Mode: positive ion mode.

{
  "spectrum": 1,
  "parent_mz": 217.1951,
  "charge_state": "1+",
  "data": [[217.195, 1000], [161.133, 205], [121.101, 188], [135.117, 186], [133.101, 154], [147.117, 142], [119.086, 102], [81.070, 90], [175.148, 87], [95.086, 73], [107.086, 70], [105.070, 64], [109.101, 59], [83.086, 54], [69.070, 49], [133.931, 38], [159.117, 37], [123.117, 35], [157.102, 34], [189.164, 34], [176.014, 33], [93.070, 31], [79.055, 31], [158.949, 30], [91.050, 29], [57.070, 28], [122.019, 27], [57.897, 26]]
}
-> Ion formula C16H25+; adduct and structure open. Estimated probability 1.00. Elutes at 11.4 min.
Assigned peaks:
  m/z 57.070 C4H9+ (C12H16 lost)
  m/z 69.070 C5H9+ (C11H16 lost)
  m/z 79.055 C6H7+ (C10H18 lost)
  m/z 81.070 C6H9+ (C10H16 lost)
  m/z 83.086 C6H11+ (C10H14 lost)
  m/z 93.070 C7H9+ (C9H16 lost)
  m/z 95.086 C7H11+ (C9H14 lost)
  m/z 105.070 C8H9+ (C8H16 lost)
  m/z 107.086 C8H11+ (C8H14 lost)
  m/z 109.101 C8H13+ (C8H12 lost)
  m/z 119.086 C9H11+ (C7H14 lost)
  m/z 121.101 C9H13+ (C7H12 lost)
  m/z 123.117 C9H15+ (C7H10 lost)
  m/z 133.101 C10H13+ (C6H12 lost)
  m/z 135.117 C10H15+ (C6H10 lost)
  m/z 147.117 C11H15+ (C5H10 lost)
  m/z 159.117 C12H15+ (C4H10 lost)
  m/z 161.133 C12H17+ (C4H8 lost)
  m/z 175.148 C13H19+ (C3H6 lost)
  m/z 189.164 C14H21+ (C2H4 lost)
  m/z 217.195 C16H25+ precursor

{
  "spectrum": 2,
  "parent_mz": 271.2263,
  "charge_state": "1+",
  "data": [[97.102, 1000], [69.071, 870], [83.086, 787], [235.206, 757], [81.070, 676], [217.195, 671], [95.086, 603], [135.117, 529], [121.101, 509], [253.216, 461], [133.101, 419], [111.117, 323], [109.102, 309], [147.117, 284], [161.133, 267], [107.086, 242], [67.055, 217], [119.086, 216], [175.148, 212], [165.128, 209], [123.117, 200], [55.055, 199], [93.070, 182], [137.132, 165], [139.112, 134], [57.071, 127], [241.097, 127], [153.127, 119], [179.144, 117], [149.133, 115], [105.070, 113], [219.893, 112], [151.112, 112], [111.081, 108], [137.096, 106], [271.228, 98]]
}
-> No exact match. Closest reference: 16-hydroxypalmitic acid, O=C(O)CCCCCCCCCCCCCCCO ([M+H]+ 273.2424), shifted by -2.0157 (-H2). Ion C16H31O3+, neutral C16H30O3. Suggests two fewer hydrogens (one more ring or double bond). Treat the relationship as a lead only. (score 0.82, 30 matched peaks). Elutes at 11.5 min.
Assigned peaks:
  m/z 55.055 C4H7+
  m/z 57.071 C4H9+
  m/z 67.055 C5H7+
  m/z 69.071 C5H9+
  m/z 81.070 C6H9+ (C10H22O3 lost)
  m/z 83.086 C6H11+ (C10H20O3 lost)
  m/z 93.070 C7H9+ (C9H22O3 lost)
  m/z 95.086 C7H11+ (C9H20O3 lost)
  m/z 97.102 C7H13+ (C9H18O3 lost)
  m/z 105.070 C8H9+ (C8H22O3 lost)
  m/z 107.086 C8H11+ (C8H20O3 lost)
  m/z 109.102 C8H13+ (C8H18O3 lost)
  m/z 111.081 C7H11O+ (C9H20O2 lost)
  m/z 111.117 C8H15+ (C8H16O3 lost)
  m/z 119.086 C9H11+ (C7H20O3 lost)
  m/z 121.101 C9H13+ (C7H18O3 lost)
  m/z 123.117 C9H15+ (C7H16O3 lost)
  m/z 133.101 C10H13+ (C6H18O3 lost)
  m/z 135.117 C10H15+ (C6H16O3 lost)
  m/z 137.096 C9H13O+ (C7H18O2 lost)
  m/z 137.132 C10H17+ (C6H14O3 lost)
  m/z 139.112 C9H15O+ (C7H16O2 lost)
  m/z 147.117 C11H15+ (C5H16O3 lost)
  m/z 149.133 C11H17+ (C5H14O3 lost)
  m/z 153.127 C10H17O+ (C6H14O2 lost)
  m/z 175.148 C13H19+ (C3H12O3 lost)
  m/z 217.195 C16H25+ (3 H2O lost)
  m/z 235.206 C16H27O+ (2 H2O lost)
  m/z 271.228 C16H31O3+ precursor

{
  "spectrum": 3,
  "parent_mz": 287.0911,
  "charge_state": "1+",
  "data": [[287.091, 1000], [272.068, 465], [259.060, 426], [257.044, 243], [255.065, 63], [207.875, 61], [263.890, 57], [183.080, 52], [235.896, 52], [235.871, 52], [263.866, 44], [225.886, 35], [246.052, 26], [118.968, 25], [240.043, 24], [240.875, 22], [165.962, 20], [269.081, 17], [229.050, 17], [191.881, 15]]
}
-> Ion formula C16H15O5+; adduct and structure open. Estimated probability 0.99. Elutes at 11.6 min.
Assigned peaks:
  m/z 183.080 C13H11O+ (C3H4O4 lost)
  m/z 257.044 C14H9O5+ (C2H6 lost)
  m/z 259.060 C14H11O5+ (C2H4 lost)
  m/z 272.068 C15H12O5+•
  m/z 287.091 C16H15O5+ precursor

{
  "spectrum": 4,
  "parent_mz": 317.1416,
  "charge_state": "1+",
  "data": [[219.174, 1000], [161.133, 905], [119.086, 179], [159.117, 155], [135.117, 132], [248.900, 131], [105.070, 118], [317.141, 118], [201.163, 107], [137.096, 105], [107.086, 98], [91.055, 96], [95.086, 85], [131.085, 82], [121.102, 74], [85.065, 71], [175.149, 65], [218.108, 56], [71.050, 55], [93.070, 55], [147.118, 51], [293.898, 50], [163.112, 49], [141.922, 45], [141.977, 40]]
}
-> Ion formula C15H25O5S+; adduct and structure open. Estimated probability 0.94. Elutes at 11.6 min.
Assigned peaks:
  m/z 71.050 C4H7O+
  m/z 85.065 C5H9O+
  m/z 91.055 C7H7+
  m/z 93.070 C7H9+
  m/z 95.086 C7H11+
  m/z 105.070 C8H9+
  m/z 107.086 C8H11+
  m/z 119.086 C9H11+ (C6H14O5S lost)
  m/z 121.102 C9H13+ (C6H12O5S lost)
  m/z 131.085 C10H11+ (C5H14O5S lost)
  m/z 135.117 C10H15+ (C5H10O5S lost)
  m/z 137.096 C9H13O+ (C6H12O4S lost)
  m/z 147.118 C11H15+ (C4H10O5S lost)
  m/z 159.117 C12H15+ (C3H10O5S lost)
  m/z 161.133 C12H17+ (C3H8O5S lost)
  m/z 163.112 C11H15O+ (C4H10O4S lost)
  m/z 175.149 C13H19+ (C2H6O5S lost)
  m/z 219.174 C15H23O+ (H2O4S lost)
  m/z 317.141 C15H25O5S+ precursor

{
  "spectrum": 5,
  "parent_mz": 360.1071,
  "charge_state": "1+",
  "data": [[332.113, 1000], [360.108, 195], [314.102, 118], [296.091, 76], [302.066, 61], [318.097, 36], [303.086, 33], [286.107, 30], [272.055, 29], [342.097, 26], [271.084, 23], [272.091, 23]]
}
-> Formula only (level 4): C18H17NO7, [M+H]+. Elutes at 11.6 min.
Assigned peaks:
  m/z 296.091 C17H14NO4+ (CH2O2 + H2O lost)
  m/z 302.066 C15H12NO6+ (C3H6O lost)
  m/z 314.102 C17H16NO5+ (CH2O2 lost)
  m/z 332.113 C17H18NO6+ (CO lost)
  m/z 360.108 C18H18NO7+ precursor

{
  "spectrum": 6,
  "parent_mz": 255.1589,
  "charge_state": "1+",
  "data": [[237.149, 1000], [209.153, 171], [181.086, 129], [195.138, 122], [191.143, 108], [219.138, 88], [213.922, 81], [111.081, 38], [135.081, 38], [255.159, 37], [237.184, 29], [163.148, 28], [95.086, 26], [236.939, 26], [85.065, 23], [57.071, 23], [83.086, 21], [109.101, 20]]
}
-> Likely formula C14H22O4 ([M+H]+, ion C14H23O4+). Estimated probability 0.94. Elutes at 11.7 min.
Assigned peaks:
  m/z 181.086 C10H13O3+ (C4H10O lost)
  m/z 191.143 C13H19O+ (CH2O2 + H2O lost)
  m/z 195.138 C12H19O2+ (C2H4O2 lost)
  m/z 209.153 C13H21O2+ (CH2O2 lost)
  m/z 219.138 C14H19O2+ (2 H2O lost)
  m/z 237.149 C14H21O3+ (H2O lost)
  m/z 255.159 C14H23O4+ precursor

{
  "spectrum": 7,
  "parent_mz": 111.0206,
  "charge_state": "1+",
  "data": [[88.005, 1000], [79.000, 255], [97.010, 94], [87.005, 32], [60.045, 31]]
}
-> Unassigned. Elutes at 11.9 min.

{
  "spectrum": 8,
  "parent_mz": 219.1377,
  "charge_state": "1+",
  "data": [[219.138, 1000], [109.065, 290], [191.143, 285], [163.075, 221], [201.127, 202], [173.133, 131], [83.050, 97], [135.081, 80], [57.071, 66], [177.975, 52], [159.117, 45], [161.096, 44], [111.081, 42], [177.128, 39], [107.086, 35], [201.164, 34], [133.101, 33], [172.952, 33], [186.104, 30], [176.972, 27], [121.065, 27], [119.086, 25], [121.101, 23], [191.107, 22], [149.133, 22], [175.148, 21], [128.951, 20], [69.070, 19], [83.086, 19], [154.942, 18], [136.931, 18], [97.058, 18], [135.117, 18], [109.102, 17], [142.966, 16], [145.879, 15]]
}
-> Ion formula C14H19O2+; adduct and structure open. Estimated probability 1.00. Elutes at 12.0 min.
Assigned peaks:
  m/z 57.071 C4H9+ (C10H10O2 lost)
  m/z 69.070 C5H9+ (C9H10O2 lost)
  m/z 83.050 C5H7O+ (C9H12O lost)
  m/z 83.086 C6H11+ (C8H8O2 lost)
  m/z 107.086 C8H11+ (C6H8O2 lost)
  m/z 109.065 C7H9O+ (C7H10O lost)
  m/z 109.102 C8H13+ (C6H6O2 lost)
  m/z 111.081 C7H11O+ (C7H8O lost)
  m/z 119.086 C9H11+ (C5H8O2 lost)
  m/z 121.065 C8H9O+ (C6H10O lost)
  m/z 121.101 C9H13+ (C5H6O2 lost)
  m/z 133.101 C10H13+ (C4H6O2 lost)
  m/z 135.081 C9H11O+ (C5H8O lost)
  m/z 135.117 C10H15+ (C4H4O2 lost)
  m/z 149.133 C11H17+ (C3H2O2 lost)
  m/z 159.117 C12H15+ (C2H4O2 lost)
  m/z 161.096 C11H13O+ (C3H6O lost)
  m/z 163.075 C10H11O2+ (C4H8 lost)
  m/z 173.133 C13H17+ (CH2O2 lost)
  m/z 175.148 C13H19+ (CO2 lost)
  m/z 177.128 C12H17O+ (C2H2O lost)
  m/z 186.104 C13H14O+•
  m/z 191.107 C12H15O2+ (C2H4 lost)
  m/z 191.143 C13H19O+ (CO lost)
  m/z 201.127 C14H17O+ (H2O lost)
  m/z 219.138 C14H19O2+ precursor

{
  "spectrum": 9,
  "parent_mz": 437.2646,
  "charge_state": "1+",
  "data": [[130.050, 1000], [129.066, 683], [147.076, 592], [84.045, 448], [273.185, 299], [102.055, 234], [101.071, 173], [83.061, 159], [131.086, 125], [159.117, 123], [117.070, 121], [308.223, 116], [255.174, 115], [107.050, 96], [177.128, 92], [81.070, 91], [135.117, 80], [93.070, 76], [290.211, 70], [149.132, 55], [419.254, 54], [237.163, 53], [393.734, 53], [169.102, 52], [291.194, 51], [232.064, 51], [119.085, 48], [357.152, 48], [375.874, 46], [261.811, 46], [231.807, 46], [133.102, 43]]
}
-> Likely formula C23H36N2O6 ([M+H]+, ion C23H37N2O6+). Class: Carboxylic acids and derivatives. Estimated probability 0.76. Elutes at 12.0 min.
Assigned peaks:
  m/z 81.070 C6H9+
  m/z 83.061 C4H7N2+
  m/z 84.045 C4H6NO+
  m/z 93.070 C7H9+
  m/z 101.071 C4H9N2O+
  m/z 102.055 C4H8NO2+
  m/z 107.050 C7H7O+
  m/z 117.070 C9H9+
  m/z 119.085 C9H11+
  m/z 129.066 C5H9N2O2+
  m/z 130.050 C5H8NO3+
  m/z 131.086 C10H11+
  m/z 133.102 C10H13+
  m/z 135.117 C10H15+
  m/z 147.076 C5H11N2O3+
  m/z 149.132 C11H17+
  m/z 159.117 C12H15+
  m/z 169.102 C13H13+
  m/z 177.128 C12H17O+
  m/z 255.174 C18H23O+ (C5H14N2O5 lost)
  m/z 273.185 C18H25O2+ (C5H12N2O4 lost)
  m/z 290.211 C18H28NO2+ (C5H9NO4 lost)
  m/z 308.223 C18H30NO3+ (C5H7NO3 lost)
  m/z 419.254 C23H35N2O5+ (H2O lost)

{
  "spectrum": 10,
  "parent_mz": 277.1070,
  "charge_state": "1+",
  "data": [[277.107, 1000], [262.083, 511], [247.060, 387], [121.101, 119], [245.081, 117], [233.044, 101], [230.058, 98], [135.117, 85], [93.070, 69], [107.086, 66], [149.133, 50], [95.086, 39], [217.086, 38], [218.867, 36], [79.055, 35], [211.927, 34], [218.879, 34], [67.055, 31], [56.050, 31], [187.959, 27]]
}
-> Likely formula C15H16O5 ([M+H]+, ion C15H17O5+). Estimated probability 0.74. Elutes at 12.0 min.
Assigned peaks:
  m/z 67.055 C5H7+
  m/z 79.055 C6H7+ (C9H10O5 lost)
  m/z 93.070 C7H9+ (C8H8O5 lost)
  m/z 95.086 C7H11+ (C8H6O5 lost)
  m/z 107.086 C8H11+ (C7H6O5 lost)
  m/z 121.101 C9H13+ (C6H4O5 lost)
  m/z 217.086 C13H13O3+ (C2H4O2 lost)
  m/z 230.058 C13H10O4+•
  m/z 233.044 C12H9O5+ (C3H8 lost)
  m/z 245.081 C14H13O4+ (CH4O lost)
  m/z 247.060 C13H11O5+ (C2H6 lost)
  m/z 262.083 C14H14O5+•
  m/z 277.107 C15H17O5+ precursor
Possible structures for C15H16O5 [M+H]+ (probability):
  COc1c(C)oc2c3c(cc(OC)c2c1=O)OC(C)C3: 26%
  7-hydroxy-3,5-dimethoxy-2-methyl-8-prop-2-enylchromen-4-one, C=CCc1c(O)cc(OC)c2c(=O)c(OC)c(C)oc12: 5%
  none of these: 69%

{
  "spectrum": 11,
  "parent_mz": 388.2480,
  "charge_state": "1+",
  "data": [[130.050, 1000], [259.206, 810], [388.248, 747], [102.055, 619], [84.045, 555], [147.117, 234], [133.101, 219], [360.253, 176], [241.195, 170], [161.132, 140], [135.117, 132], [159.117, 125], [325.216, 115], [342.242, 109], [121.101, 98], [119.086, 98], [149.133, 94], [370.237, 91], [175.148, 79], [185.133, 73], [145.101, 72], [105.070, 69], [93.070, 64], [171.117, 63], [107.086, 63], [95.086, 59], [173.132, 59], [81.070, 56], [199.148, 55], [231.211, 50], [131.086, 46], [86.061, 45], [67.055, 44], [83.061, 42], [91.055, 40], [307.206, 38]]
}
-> Ion formula C23H34NO4+; adduct and structure open. Class: Carboxylic acids and derivatives. Estimated probability 0.99. Elutes at 12.1 min.
Assigned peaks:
  m/z 67.055 C5H7+
  m/z 81.070 C6H9+
  m/z 84.045 C4H6NO+
  m/z 86.061 C4H8NO+
  m/z 91.055 C7H7+
  m/z 93.070 C7H9+
  m/z 95.086 C7H11+
  m/z 102.055 C4H8NO2+
  m/z 105.070 C8H9+
  m/z 107.086 C8H11+
  m/z 119.086 C9H11+
  m/z 121.101 C9H13+
  m/z 130.050 C5H8NO3+
  m/z 131.086 C10H11+
  m/z 133.101 C10H13+
  m/z 135.117 C10H15+
  m/z 145.101 C11H13+
  m/z 147.117 C11H15+
  m/z 149.133 C11H17+
  m/z 159.117 C12H15+
  m/z 161.132 C12H17+
  m/z 171.117 C13H15+
  m/z 173.132 C13H17+
  m/z 175.148 C13H19+
  m/z 185.133 C14H17+
  m/z 199.148 C15H19+ (C8H15NO4 lost)
  m/z 231.211 C17H27+ (C6H7NO4 lost)
  m/z 241.195 C18H25+ (C5H9NO4 lost)
  m/z 259.206 C18H27O+ (C5H7NO3 lost)
  m/z 325.216 C22H29O2+ (CH5NO2 lost)
  m/z 342.242 C22H32NO2+ (CH2O2 lost)
  m/z 360.253 C22H34NO3+ (CO lost)
  m/z 370.237 C23H32NO3+ (H2O lost)
  m/z 388.248 C23H34NO4+ precursor

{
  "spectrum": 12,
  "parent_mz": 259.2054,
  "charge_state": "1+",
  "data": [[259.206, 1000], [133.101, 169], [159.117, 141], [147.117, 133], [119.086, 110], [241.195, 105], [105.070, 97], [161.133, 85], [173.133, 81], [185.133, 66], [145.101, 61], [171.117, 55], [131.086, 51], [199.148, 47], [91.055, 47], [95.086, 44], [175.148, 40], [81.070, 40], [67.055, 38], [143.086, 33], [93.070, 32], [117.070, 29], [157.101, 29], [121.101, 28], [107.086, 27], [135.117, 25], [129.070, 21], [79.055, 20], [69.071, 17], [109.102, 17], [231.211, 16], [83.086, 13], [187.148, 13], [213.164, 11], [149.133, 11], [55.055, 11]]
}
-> Ion formula C18H27O+; adduct and structure open. Estimated probability 1.00. Elutes at 12.1 min.
Assigned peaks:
  m/z 55.055 C4H7+
  m/z 67.055 C5H7+ (C13H20O lost)
  m/z 69.071 C5H9+ (C13H18O lost)
  m/z 79.055 C6H7+ (C12H20O lost)
  m/z 81.070 C6H9+ (C12H18O lost)
  m/z 83.086 C6H11+ (C12H16O lost)
  m/z 91.055 C7H7+ (C11H20O lost)
  m/z 93.070 C7H9+ (C11H18O lost)
  m/z 95.086 C7H11+ (C11H16O lost)
  m/z 105.070 C8H9+ (C10H18O lost)
  m/z 107.086 C8H11+ (C10H16O lost)
  m/z 109.102 C8H13+ (C10H14O lost)
  m/z 117.070 C9H9+ (C9H18O lost)
  m/z 119.086 C9H11+ (C9H16O lost)
  m/z 121.101 C9H13+ (C9H14O lost)
  m/z 129.070 C10H9+ (C8H18O lost)
  m/z 131.086 C10H11+ (C8H16O lost)
  m/z 133.101 C10H13+ (C8H14O lost)
  m/z 135.117 C10H15+ (C8H12O lost)
  m/z 143.086 C11H11+ (C7H16O lost)
  m/z 145.101 C11H13+ (C7H14O lost)
  m/z 147.117 C11H15+ (C7H12O lost)
  m/z 149.133 C11H17+ (C7H10O lost)
  m/z 157.101 C12H13+ (C6H14O lost)
  m/z 159.117 C12H15+ (C6H12O lost)
  m/z 161.133 C12H17+ (C6H10O lost)
  m/z 171.117 C13H15+ (C5H12O lost)
  m/z 173.133 C13H17+ (C5H10O lost)
  m/z 175.148 C13H19+ (C5H8O lost)
  m/z 185.133 C14H17+ (C4H10O lost)
  m/z 187.148 C14H19+ (C4H8O lost)
  m/z 199.148 C15H19+ (C3H8O lost)
  m/z 213.164 C16H21+ (C2H6O lost)
  m/z 231.211 C17H27+ (CO lost)
  m/z 241.195 C18H25+ (H2O lost)
  m/z 259.206 C18H27O+ precursor

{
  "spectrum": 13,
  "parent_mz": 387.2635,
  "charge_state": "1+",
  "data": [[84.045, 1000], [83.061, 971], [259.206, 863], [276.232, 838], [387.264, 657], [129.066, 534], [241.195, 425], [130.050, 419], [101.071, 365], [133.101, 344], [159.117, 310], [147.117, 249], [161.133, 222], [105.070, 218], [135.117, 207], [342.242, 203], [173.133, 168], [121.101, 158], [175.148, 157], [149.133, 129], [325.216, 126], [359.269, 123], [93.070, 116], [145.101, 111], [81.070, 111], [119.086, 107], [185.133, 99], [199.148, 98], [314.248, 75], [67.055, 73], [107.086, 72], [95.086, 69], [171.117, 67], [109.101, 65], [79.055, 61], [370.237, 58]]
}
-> Ion formula probably C23H35N2O3+. Estimated probability 0.63. Elutes at 12.1 min.
Assigned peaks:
  m/z 67.055 C5H7+
  m/z 79.055 C6H7+
  m/z 81.070 C6H9+
  m/z 83.061 C4H7N2+
  m/z 84.045 C4H6NO+
  m/z 93.070 C7H9+
  m/z 95.086 C7H11+
  m/z 101.071 C4H9N2O+
  m/z 105.070 C8H9+
  m/z 107.086 C8H11+
  m/z 109.101 C8H13+
  m/z 119.086 C9H11+
  m/z 121.101 C9H13+
  m/z 129.066 C5H9N2O2+
  m/z 130.050 C5H8NO3+
  m/z 133.101 C10H13+
  m/z 135.117 C10H15+
  m/z 145.101 C11H13+
  m/z 147.117 C11H15+
  m/z 149.133 C11H17+
  m/z 159.117 C12H15+
  m/z 161.133 C12H17+
  m/z 171.117 C13H15+
  m/z 173.133 C13H17+
  m/z 175.148 C13H19+
  m/z 185.133 C14H17+
  m/z 199.148 C15H19+ (C8H16N2O3 lost)
  m/z 241.195 C18H25+ (C5H10N2O3 lost)
  m/z 259.206 C18H27O+ (C5H8N2O2 lost)
  m/z 276.232 C18H30NO+ (C5H5NO2 lost)
  m/z 314.248 C21H32NO+ (C2H3NO2 lost)
  m/z 325.216 C22H29O2+ (CH6N2O lost)
  m/z 342.242 C22H32NO2+ (CH3NO lost)
  m/z 359.269 C22H35N2O2+ (CO lost)
  m/z 387.264 C23H35N2O3+ precursor

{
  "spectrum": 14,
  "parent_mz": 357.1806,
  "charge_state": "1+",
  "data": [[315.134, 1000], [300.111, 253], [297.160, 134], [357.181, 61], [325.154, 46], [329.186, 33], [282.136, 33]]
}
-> Formula only (level 4): ion C20H25N2O4+; adduct uncertain. Elutes at 12.2 min.
Assigned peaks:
  m/z 297.160 C18H21N2O2+ (C2H4O2 lost)
  m/z 300.111 C16H16N2O4+•
  m/z 315.134 C17H19N2O4+ (C3H6 lost)
  m/z 325.154 C19H21N2O3+ (CH4O lost)
  m/z 357.181 C20H25N2O4+ precursor

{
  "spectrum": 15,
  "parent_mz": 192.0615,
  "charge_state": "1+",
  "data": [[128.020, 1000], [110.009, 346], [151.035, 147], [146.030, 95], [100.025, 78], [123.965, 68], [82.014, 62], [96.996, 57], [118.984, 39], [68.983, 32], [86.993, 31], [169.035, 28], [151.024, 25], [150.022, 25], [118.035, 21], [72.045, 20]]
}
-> No annotation. Elutes at 12.2 min.

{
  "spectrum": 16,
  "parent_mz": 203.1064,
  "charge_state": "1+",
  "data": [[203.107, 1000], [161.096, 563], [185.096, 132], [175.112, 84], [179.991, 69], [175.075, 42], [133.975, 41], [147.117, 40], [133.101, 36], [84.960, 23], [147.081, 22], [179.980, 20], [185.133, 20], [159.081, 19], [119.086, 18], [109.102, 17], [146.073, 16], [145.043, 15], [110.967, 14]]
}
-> Ion formula C13H15O2+; adduct and structure open. Estimated probability 1.00. Elutes at 12.3 min.
Assigned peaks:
  m/z 133.101 C10H13+ (C3H2O2 lost)
  m/z 147.117 C11H15+ (C2O2 lost)
  m/z 161.096 C11H13O+ (C2H2O lost)
  m/z 175.075 C11H11O2+ (C2H4 lost)
  m/z 175.112 C12H15O+ (CO lost)
  m/z 185.096 C13H13O+ (H2O lost)
  m/z 203.107 C13H15O2+ precursor

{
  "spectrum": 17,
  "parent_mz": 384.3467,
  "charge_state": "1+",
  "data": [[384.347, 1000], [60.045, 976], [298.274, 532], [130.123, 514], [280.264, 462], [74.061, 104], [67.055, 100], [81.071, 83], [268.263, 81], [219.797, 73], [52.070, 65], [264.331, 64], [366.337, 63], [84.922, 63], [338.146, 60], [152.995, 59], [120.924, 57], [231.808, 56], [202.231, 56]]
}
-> Ion formula C23H46NO3+; adduct and structure open. Estimated probability 0.95. Elutes at 12.3 min.
Assigned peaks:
  m/z 60.045 C2H6NO+
  m/z 67.055 C5H7+
  m/z 74.061 C3H8NO+
  m/z 81.071 C6H9+
  m/z 130.123 C7H16NO+
  m/z 280.264 C18H34NO+ (C5H12O2 lost)
  m/z 298.274 C18H36NO2+ (C5H10O lost)
  m/z 366.337 C23H44NO2+ (H2O lost)
  m/z 384.347 C23H46NO3+ precursor

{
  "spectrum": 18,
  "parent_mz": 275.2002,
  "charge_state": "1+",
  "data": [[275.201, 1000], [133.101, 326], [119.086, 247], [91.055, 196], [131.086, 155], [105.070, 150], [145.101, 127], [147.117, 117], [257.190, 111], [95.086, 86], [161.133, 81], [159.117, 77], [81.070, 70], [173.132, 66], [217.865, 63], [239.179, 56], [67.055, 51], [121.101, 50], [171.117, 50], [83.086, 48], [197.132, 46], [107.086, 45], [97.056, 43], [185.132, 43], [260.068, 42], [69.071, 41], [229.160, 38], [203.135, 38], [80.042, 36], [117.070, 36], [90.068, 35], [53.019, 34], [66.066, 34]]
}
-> Ion formula C18H27O2+; adduct and structure open. Class: Fatty Acyls. Estimated probability 1.00. Elutes at 12.3 min.
Assigned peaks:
  m/z 67.055 C5H7+
  m/z 69.071 C5H9+
  m/z 81.070 C6H9+ (C12H18O2 lost)
  m/z 83.086 C6H11+ (C12H16O2 lost)
  m/z 91.055 C7H7+ (C11H20O2 lost)
  m/z 95.086 C7H11+ (C11H16O2 lost)
  m/z 105.070 C8H9+ (C10H18O2 lost)
  m/z 107.086 C8H11+ (C10H16O2 lost)
  m/z 117.070 C9H9+ (C9H18O2 lost)
  m/z 119.086 C9H11+ (C9H16O2 lost)
  m/z 121.101 C9H13+ (C9H14O2 lost)
  m/z 131.086 C10H11+ (C8H16O2 lost)
  m/z 133.101 C10H13+ (C8H14O2 lost)
  m/z 145.101 C11H13+ (C7H14O2 lost)
  m/z 147.117 C11H15+ (C7H12O2 lost)
  m/z 159.117 C12H15+ (C6H12O2 lost)
  m/z 161.133 C12H17+ (C6H10O2 lost)
  m/z 171.117 C13H15+ (C5H12O2 lost)
  m/z 173.132 C13H17+ (C5H10O2 lost)
  m/z 185.132 C14H17+ (C4H10O2 lost)
  m/z 197.132 C15H17+ (C3H10O2 lost)
  m/z 229.160 C16H21O+ (C2H6O lost)
  m/z 257.190 C18H25O+ (H2O lost)
  m/z 275.201 C18H27O2+ precursor

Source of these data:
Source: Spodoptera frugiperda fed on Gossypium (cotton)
Instrument: Q Exactive
Preparation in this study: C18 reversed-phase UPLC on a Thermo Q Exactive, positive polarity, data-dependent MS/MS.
Material: larval midgut content
Method: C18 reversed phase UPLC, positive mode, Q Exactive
Project: Massive Cotton pos gutcontent faeces
